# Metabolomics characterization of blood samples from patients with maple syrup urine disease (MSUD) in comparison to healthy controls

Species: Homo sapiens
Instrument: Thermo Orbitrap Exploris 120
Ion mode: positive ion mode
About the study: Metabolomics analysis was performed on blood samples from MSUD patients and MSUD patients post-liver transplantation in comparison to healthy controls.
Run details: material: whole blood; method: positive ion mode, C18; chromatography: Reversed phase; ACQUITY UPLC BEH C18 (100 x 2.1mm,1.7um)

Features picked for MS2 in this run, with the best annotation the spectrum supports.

Spectrum(Title=1, PrecursorMz=356.2632, Z="1+", RetentionTimeS=359, Energy=40, x=[59.0497, 73.0469, 87.0438, 89.0601, 91.0546, 114.0371, 147.1010, 160.0409, 161.0962, 162.0381, 177.0894, 193.1181, 205.1426, 211.9368, 263.1827, 303.0667, 339.2375, 340.2439], RelativeIntensity=[32, 5, 8, 100, 14, 16, 52, 22, 6, 5, 7, 6, 18, 17, 5, 20, 36, 5], assignment=["C3H7O+", "", "C4H7O2+", "C4H9O2+", "C7H7+", "", "C7H15O3+", "", "C11H13O+", "", "", "", "", "", "", "", "C16H35O7+ (NH3 lost)", ""])
Annotation: Ion C16H38NO7+, likely [M+NH4]+ of C16H34O7; structure open. (p = 0.95).
Structure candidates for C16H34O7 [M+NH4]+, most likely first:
CC(O)COC(C)COC(C)COC(C)COCCOCCO, p=0.21
CC(CO)OCC(C)OCC(C)OCC(C)OCCOCCO (in silico), p=0.05
OCCCOCCCOCCCOCCCOCCOCCO (in silico), p=0.03
not listed, p=0.71

Spectrum(Title=2, PrecursorMz=397.2787, Z="1+", RetentionTimeS=359, Energy=40, x=[57.0341, 59.0497, 85.0653, 87.0442, 89.0600, 103.0757, 105.0339, 119.0857, 147.1013, 181.0344, 199.0448, 205.1431, 303.0731, 326.2101, 344.2175, 362.2270], RelativeIntensity=[4, 32, 3, 6, 100, 4, 8, 6, 37, 18, 4, 12, 4, 4, 10, 13], assignment=["C3H5O+", "C3H7O+", "", "C4H7O2+", "C4H9O2+", "C5H11O2+", "C7H5O+", "C9H11+", "C7H15O3+", "C5H9O7+", "C5H11O8+", "C10H21O4+", "", "", "", ""])
Annotation: Ion C19H41O8+, likely [M+H]+ of C19H40O8; structure open. Likely class: Organooxygen compounds. (p = 0.93).
Structure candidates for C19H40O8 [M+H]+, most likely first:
CC(CO)OCC(C)OCC(C)OCC(C)OCC(C)OCCOCCO (in silico), p=0.07
COCC(O)COC(C)COC(C)COC(C)COC(C)COC(C)CO, p=0.06
not listed, p=0.87

Spectrum(Title=3, PrecursorMz=256.2630, Z="1+", RetentionTimeS=360, Energy=40, x=[55.0548, 57.0704, 69.0700, 71.0860, 74.0602, 83.0854, 85.1013, 88.0760, 100.0751, 102.0913, 116.1070, 166.0907, 209.9551, 210.9524, 215.9584, 232.9726, 233.9688, 256.2628], RelativeIntensity=[1, 8, 2, 3, 3, 1, 1, 11, 1, 6, 1, 1, 2, 5, 1, 1, 2, 100], assignment=["C4H7+", "C4H9+", "C5H9+", "C5H11+", "C3H8NO+", "C6H11+", "C6H13+", "C4H10NO+", "C5H10NO+", "C5H12NO+", "C6H14NO+", "", "", "", "", "", "", "C16H34NO+ (precursor)"])
Annotation: Composition C16H34NO+; not identified further. Likely class: Fatty Acyls. (p = 1.00)
